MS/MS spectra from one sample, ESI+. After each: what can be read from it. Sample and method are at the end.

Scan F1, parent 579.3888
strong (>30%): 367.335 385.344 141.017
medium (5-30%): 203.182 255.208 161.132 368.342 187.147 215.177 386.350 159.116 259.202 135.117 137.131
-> The ion is C33H55O8+. Class: Steroids and steroid derivatives. Estimated probability 0.99. RT = 6.9 min.
Peaks:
385.344 C27H45O+
368.342 C27H44+•
367.335 C27H43+
187.147 C14H19+
161.132 C12H17+
159.116 C12H15+
141.017 C6H5O4+
137.131 C10H17+
135.117 C10H15+

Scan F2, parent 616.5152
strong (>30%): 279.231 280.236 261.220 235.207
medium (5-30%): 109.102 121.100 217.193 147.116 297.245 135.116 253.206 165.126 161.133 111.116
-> The ion is C35H70NO7+. Estimated probability 0.97. RT = 8.4 min.
Peaks:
297.245 C21H31N+•
279.231 C18H31O2+
261.220 C18H29O+
165.126 C11H17O+
161.133 C12H17+
147.116 C11H15+
135.116 C10H15+
121.100 C9H13+
111.116 C8H15+
109.102 C8H13+

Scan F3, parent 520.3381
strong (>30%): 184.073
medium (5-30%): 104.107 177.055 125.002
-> lysophosphatidylcholine; LPC 18:2; C26H50NO7P; [M+H]+. The chain is known only by its carbons and double bonds. RT = 7.5 min.
Peaks:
184.073 C5H15NO4P+
177.055 C10H9O3+
104.107 C5H14NO+

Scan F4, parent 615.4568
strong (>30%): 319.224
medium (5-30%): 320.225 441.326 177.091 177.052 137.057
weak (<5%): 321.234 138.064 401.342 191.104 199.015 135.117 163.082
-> The ion is C36H64NaO6+. Estimated probability 0.91. RT = 7.3 min.
Peaks:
401.342 C27H45O2+
177.091 C11H13O2+
177.052 C8H10NaO3+
137.057 C6H10NaO2+

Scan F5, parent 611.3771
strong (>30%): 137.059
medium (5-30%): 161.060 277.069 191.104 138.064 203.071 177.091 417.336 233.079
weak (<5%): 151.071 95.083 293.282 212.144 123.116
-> The ion is C33H55O10+. Estimated probability 0.94. RT = 6.3 min.
Peaks:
417.336 C27H45O3+
293.282 C20H37O+
277.069 C14H13O6+
233.079 C13H13O4+
203.071 C12H11O3+
177.091 C11H13O2+
161.060 C10H9O2+
137.059 C8H9O2+
123.116 C9H15+

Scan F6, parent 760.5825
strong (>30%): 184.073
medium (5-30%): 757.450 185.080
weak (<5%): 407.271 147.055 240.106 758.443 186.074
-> phosphatidylcholine; PC 34:1; C42H82NO8P; [M+H]+. Only the total of carbons and double bonds is known. RT = 7.4 min.
Peaks:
185.080 C9H13O4+
184.073 C5H15NO4P+

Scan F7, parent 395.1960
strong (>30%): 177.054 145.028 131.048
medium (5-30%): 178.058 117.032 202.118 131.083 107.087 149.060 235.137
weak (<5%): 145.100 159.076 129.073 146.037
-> Ion C23H27N2O4+, likely [M+H]+ of C23H26N2O4; structure open. Estimated probability 0.94. RT = 4.9 min.
Peaks:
177.054 C10H9O3+
159.076 C6H11N2O3+
149.060 C9H9O2+
145.100 C11H13+
145.028 C9H5O2+
131.048 C9H7O+
117.032 C8H5O+
Candidates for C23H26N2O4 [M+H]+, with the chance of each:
COc1cc(C=CC(=O)N(CCCCN)C(=O)C=Cc2ccccc2)ccc1O (in silico) 9%
COc1cc(C=CC(O)=NCCCCNC(=O)C=Cc2ccccc2)ccc1O (in silico) 5%
other 86%

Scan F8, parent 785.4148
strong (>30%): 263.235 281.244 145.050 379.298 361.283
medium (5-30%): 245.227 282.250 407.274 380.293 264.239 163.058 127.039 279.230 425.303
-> Ion C36H65O18+, likely [M+H]+ of C36H64O18; structure open. Estimated probability 0.92. RT = 5.3 min.
Peaks:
425.303 C28H41O3+
407.274 C31H35+
380.293 C23H40O4+•
379.298 C27H39O+
279.230 C18H31O2+
263.235 C18H31O+
145.050 C6H9O4+
127.039 C6H7O3+

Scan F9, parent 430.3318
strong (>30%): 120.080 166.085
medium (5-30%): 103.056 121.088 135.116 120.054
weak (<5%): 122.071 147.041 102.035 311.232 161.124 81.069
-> Ion C27H44NO3+, likely [M+H]+ of C27H43NO3; structure open. Class: Carboxylic acids and derivatives. Estimated probability 0.97. RT = 8.7 min.
Peaks:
166.085 C9H12NO2+
135.116 C10H15+
121.088 C8H11N+•
120.080 C8H10N+
81.069 C6H9+

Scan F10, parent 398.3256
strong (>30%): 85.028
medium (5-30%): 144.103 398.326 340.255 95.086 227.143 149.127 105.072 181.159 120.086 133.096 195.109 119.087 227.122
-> The ion is C23H44NO4+. Estimated probability 0.97. RT = 7.7 min.
Peaks:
398.326 C23H44NO4+ precursor
181.159 C12H21O+
85.028 C4H5O2+

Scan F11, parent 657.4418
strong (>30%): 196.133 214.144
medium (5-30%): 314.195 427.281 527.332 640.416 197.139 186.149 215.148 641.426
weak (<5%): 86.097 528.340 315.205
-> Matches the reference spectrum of Enniatin B. Formula C33H57N3O9, ion [M+NH4]+, structure CN1C(=O)C(C(C)C)OC(=O)C(C(C)C)N(C)C(=O)C(C(C)C)OC(=O)C(C(C)C)N(C)C(=O)C(C(C)C)OC(=O)C1C(C)C. RT = 7.8 min.
Peaks:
640.416 C33H58N3O9+ loss of NH3
528.340 C30H46N3O5+
527.332 C27H47N2O8+
427.281 C22H39N2O6+
315.205 C19H27N2O2+
314.195 C16H28NO5+
196.133 C11H18NO2+
186.149 C10H20NO2+
86.097 C5H12N+

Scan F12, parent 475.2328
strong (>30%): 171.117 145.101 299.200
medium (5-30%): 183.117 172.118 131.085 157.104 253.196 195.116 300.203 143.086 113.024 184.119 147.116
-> Ion C26H35O8+, likely [M+H]+ of C26H34O8; structure open. Estimated probability 0.91. RT = 4.9 min.
Peaks:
299.200 C20H27O2+
195.116 C15H15+
183.117 C14H15+
171.117 C13H15+
147.116 C11H15+
145.101 C11H13+
143.086 C11H11+
131.085 C10H11+

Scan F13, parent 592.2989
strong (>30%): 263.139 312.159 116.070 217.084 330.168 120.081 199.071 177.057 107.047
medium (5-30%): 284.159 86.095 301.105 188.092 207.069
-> Ion C28H42N5O9+, likely [M+H]+ of C28H41N5O9; structure open. Class: Polypeptides. Estimated probability 0.95. RT = 3.8 min.
Peaks:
330.168 C19H24NO4+
312.159 C19H22NO3+
284.159 C13H22N3O4+
263.139 C14H19N2O3+
199.071 C8H11N2O4+
177.057 C13H7N+•
120.081 C8H10N+
116.070 C5H10NO2+
107.047 C5H5N3+•

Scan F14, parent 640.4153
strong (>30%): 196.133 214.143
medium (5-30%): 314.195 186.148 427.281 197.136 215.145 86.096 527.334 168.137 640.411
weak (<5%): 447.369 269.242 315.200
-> [M+H]+, C33H57N3O9, CC(C)C1C(=O)OC(C(C)C)C(=O)N(C)C(C(C)C)C(=O)OC(C(C)C)C(=O)N(C)C(C(C)C)C(=O)OC(C(C)C)C(=O)N1C, Enniatin B [level 2]. RT = 7.8 min.
Peaks:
640.411 C33H58N3O9+ precursor
427.281 C22H39N2O6+
314.195 C16H28NO5+
214.143 C11H20NO3+
196.133 C11H18NO2+
186.148 C10H20NO2+
168.137 C10H18NO+
86.096 C5H12N+

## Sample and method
Organism: Mus musculus
Instrument: maXis
Preparation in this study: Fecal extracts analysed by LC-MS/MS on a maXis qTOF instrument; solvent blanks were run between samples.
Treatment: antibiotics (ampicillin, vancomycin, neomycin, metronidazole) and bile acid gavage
Method: maXis qTOF, LC-MS/MS
Time: week 1
Material: feces
Dataset: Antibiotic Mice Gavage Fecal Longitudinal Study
